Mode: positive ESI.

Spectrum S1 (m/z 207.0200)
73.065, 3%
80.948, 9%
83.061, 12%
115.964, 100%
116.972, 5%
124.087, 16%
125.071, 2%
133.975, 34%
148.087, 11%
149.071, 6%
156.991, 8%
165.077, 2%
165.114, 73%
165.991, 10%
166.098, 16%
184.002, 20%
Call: Unassigned. It comes off at 407 s.

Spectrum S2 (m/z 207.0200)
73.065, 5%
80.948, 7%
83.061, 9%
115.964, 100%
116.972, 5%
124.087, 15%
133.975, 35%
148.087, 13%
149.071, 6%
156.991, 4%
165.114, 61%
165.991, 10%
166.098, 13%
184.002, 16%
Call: Not annotated. It comes off at 417 s.

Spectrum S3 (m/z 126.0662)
59.061, 1% <C2H7N2+ loss of C3HNO>
84.045, 10% <C4H6NO+ loss of CH2N2>
84.081, 1%
85.029, 1%
85.040, 4% <C3H5N2O+ loss of C2H3N>
85.048, 1%
102.956, 1%
116.972, 1%
126.066, 100% <C5H8N3O+ (precursor)>
Call: Composition C5H8N3O+; not identified further. Class: Diazines. It comes off at 421 s.

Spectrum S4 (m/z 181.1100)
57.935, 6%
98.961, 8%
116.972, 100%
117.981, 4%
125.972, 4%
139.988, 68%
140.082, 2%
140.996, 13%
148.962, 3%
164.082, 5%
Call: Unassigned. It comes off at 421 s.

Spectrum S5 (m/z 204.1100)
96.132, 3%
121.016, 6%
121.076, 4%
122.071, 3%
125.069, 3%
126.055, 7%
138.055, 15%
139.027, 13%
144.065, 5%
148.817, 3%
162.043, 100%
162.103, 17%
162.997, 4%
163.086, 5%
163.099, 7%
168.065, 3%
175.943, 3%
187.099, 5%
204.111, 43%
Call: Not annotated. It comes off at 429 s.

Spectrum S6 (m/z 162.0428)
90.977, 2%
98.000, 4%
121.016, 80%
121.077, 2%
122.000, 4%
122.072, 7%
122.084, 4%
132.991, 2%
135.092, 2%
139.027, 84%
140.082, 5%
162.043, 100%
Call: Unassigned. It comes off at 430 s.

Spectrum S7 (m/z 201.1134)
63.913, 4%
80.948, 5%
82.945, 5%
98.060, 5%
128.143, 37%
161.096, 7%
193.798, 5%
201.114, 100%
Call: Unknown. It comes off at 432 s.

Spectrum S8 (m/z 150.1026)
56.050, 1%
68.050, 13% <C4H6N+ loss of C4H6N2>
69.045, 4% <C3H5N2+ loss of C5H7N>
81.045, 1%
82.014, 1%
82.065, 2% <C5H8N+ loss of C3H4N2>
82.945, 2%
83.060, 6% <C4H7N2+ loss of C4H5N>
86.992, 1%
92.050, 1%
100.024, 13%
105.003, 6%
107.060, 2% <C6H7N2+ loss of C2H5N>
108.056, 3% <C5H6N3+ loss of C3H6>
108.081, 2% <C7H10N+ loss of CH2N2>
109.076, 33% <C6H9N2+ loss of C2H3N>
110.009, 1%
110.060, 9%
110.084, 20%
118.035, 4%
122.071, 1% <C6H8N3+ loss of C2H4>
123.092, 6% <C7H11N2+ loss of HCN>
126.066, 3%
128.019, 27%
133.076, 20% <C8H9N2+ loss of NH3>
134.071, 6% <C7H8N3+ loss of CH4>
146.030, 4%
150.103, 100% <C8H12N3+ (precursor)>
Call: Composition C8H12N3+; not identified further. It comes off at 435 s.

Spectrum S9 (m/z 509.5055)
56.951, 4%
57.063, 3%
89.060, 4%
89.925, 3%
113.842, 3%
145.829, 3%
253.264, 34% <C16H33N2+>
254.248, 95% <C16H32NO+>
254.273, 5%
255.251, 6%
271.275, 27% <C16H35N2O+>
281.295, 31% <C18H37N2+>
282.278, 100% <C18H36NO+>
282.306, 5%
283.280, 4%
299.306, 20% <C18H39N2O+>
509.504, 7% <C32H65N2O2+ (precursor)>
Call: Ion C32H65N2O2+, likely [M+H]+ of C32H64N2O2; structure open. Class: Fatty Acyls. It comes off at 437 s.
Ranked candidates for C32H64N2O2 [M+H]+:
N-[2-(tetradecanoylamino)ethyl]hexadecanamide, CCCCCCCCCCCCCCCC(=O)NCCNC(=O)CCCCCCCCCCCCC (50%)
something else (50%)

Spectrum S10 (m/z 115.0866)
56.050, 31% <C3H6N+ loss of C2H5NO>
57.034, 2%
58.066, 3%
59.061, 37% <C2H7N2+ loss of C3H4O>
60.045, 6% <C2H6NO+ loss of C3H5N>
70.065, 4% <C4H8N+ loss of CH3NO>
71.029, 15%
72.081, 6% <C4H10N+ loss of HNCO>
73.076, 100% <C3H9N2+ loss of C2H2O>
74.060, 12% <C3H8NO+ loss of C2H3N>
74.097, 4%
80.035, 4%
98.097, 3%
115.087, 10% <C5H11N2O+ (precursor)>
Call: Ion C5H11N2O+, likely [M+H]+ of C5H10N2O; structure open. It comes off at 438 s.
Ranked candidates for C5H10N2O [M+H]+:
N-(1-aminopropylidene)acetamide, CCC(N)=NC(C)=O (11%)
N-ethanimidoyl-N-methylacetamide, CC(=N)N(C)C(C)=O (5%)
something else (84%)

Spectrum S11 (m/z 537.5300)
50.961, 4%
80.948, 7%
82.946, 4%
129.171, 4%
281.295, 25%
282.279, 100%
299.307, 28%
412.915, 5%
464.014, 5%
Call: Unknown. It comes off at 439 s.

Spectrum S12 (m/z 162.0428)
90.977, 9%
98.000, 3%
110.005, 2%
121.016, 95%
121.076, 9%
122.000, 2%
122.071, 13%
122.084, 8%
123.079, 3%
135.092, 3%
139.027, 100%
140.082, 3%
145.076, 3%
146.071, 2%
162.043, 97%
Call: Unassigned. It comes off at 440 s.

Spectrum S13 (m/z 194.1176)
55.930, 1%
58.066, 17% <C3H8N+>
59.061, 3%
60.045, 1%
70.065, 1%
88.986, 1%
89.060, 8%
93.070, 2%
94.064, 1%
107.086, 2%
109.075, 2%
124.087, 3%
126.066, 1%
134.070, 1%
135.044, 54% <C8H7O2+ loss of C3H9N>
135.091, 6%
135.116, 2% <C10H15+ loss of CHNO2>
136.048, 2%
136.076, 2%
136.087, 5%
150.101, 1%
152.081, 7%
152.107, 1%
152.118, 11%
153.064, 2%
153.102, 1%
176.082, 5%
177.100, 1%
187.145, 2%
194.117, 100% <C11H16NO2+ (precursor)>
Call: Composition C11H16NO2+; not identified further. It comes off at 445 s.
Ranked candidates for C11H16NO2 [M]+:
(4-carboxyphenyl)methyl-trimethylazanium, C[N+](C)(C)Cc1ccc(C(=O)O)cc1 (41%)
something else (59%)

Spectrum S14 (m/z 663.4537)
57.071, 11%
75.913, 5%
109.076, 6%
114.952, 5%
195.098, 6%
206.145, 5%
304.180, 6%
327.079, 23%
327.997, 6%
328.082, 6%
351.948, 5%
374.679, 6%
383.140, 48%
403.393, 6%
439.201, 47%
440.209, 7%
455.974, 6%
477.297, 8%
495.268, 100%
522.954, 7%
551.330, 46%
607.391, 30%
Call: Unassigned. It comes off at 453 s.

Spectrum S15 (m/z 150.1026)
68.050, 7% <C4H6N+ loss of C4H6N2>
69.045, 2% <C3H5N2+ loss of C5H7N>
82.065, 1% <C5H8N+ loss of C3H4N2>
82.945, 5%
83.060, 3% <C4H7N2+ loss of C4H5N>
91.054, 1%
93.070, 1%
95.060, 1%
100.024, 2%
107.060, 1%
108.056, 1%
108.081, 1% <C7H10N+ loss of CH2N2>
109.076, 31% <C6H9N2+ loss of C2H3N>
110.060, 10%
110.084, 17%
110.096, 3% <C7H12N+ loss of CN2>
111.088, 1%
123.092, 4% <C7H11N2+ loss of HCN>
126.066, 1%
128.020, 4%
132.081, 1%
133.076, 29% <C8H9N2+ loss of NH3>
134.061, 1%
134.071, 4% <C7H8N3+ loss of CH4>
134.080, 1%
136.099, 1%
150.103, 100% <C8H12N3+ (precursor)>
Call: Composition C8H12N3+; not identified further. It comes off at 466 s.

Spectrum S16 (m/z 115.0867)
56.050, 30% <C3H6N+ loss of C2H5NO>
57.034, 2%
59.061, 30% <C2H7N2+ loss of C3H4O>
60.045, 5% <C2H6NO+ loss of C3H5N>
70.065, 4% <C4H8N+ loss of CH3NO>
72.081, 3%
73.076, 100% <C3H9N2+ loss of C2H2O>
74.060, 12% <C3H8NO+ loss of C2H3N>
74.080, 2%
115.087, 9% <C5H11N2O+ (precursor)>
Call: Ion C5H11N2O+, likely [M+H]+ of C5H10N2O; structure open. It comes off at 469 s.
Ranked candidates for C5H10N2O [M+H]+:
N-(1-aminopropylidene)acetamide, CCC(N)=NC(C)=O (11%)
N-ethanimidoyl-N-methylacetamide, CC(=N)N(C)C(C)=O (5%)
something else (84%)

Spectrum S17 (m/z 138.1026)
56.050, 3% <C3H6N+ loss of C4H6N2>
57.045, 2% <C2H5N2+ loss of C5H7N>
80.050, 2% <C5H6N+ loss of C2H6N2>
80.948, 2%
83.061, 1% <C4H7N2+ loss of C3H5N>
94.065, 1% <C6H8N+ loss of CH4N2>
95.060, 1% <C5H7N2+ loss of C2H5N>
96.056, 1% <C4H6N3+ loss of C3H6>
96.081, 3% <C6H10N+ loss of CH2N2>
97.076, 8% <C5H9N2+ loss of C2H3N>
98.060, 2%
98.071, 1% <C4H8N3+ loss of C3H4>
98.096, 3% <C6H12N+ loss of CN2>
110.071, 1% <C5H8N3+ loss of C2H4>
111.056, 3%
111.092, 2% <C6H11N2+ loss of HCN>
121.076, 4% <C7H9N2+ loss of NH3>
122.097, 1%
138.103, 100% <C7H12N3+ (precursor)>
Call: Composition C7H12N3+; not identified further. It comes off at 477 s.

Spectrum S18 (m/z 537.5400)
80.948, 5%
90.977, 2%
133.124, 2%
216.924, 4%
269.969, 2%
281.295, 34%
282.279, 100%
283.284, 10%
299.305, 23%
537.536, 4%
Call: Unassigned. It comes off at 488 s.

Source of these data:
Source given for the study: environmental samples
Acquired on: Q Exactive
Preparation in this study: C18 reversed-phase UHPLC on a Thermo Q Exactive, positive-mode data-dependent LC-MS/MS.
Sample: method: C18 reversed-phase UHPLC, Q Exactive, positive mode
Project: EMP 500 Metabolomics
MassIVE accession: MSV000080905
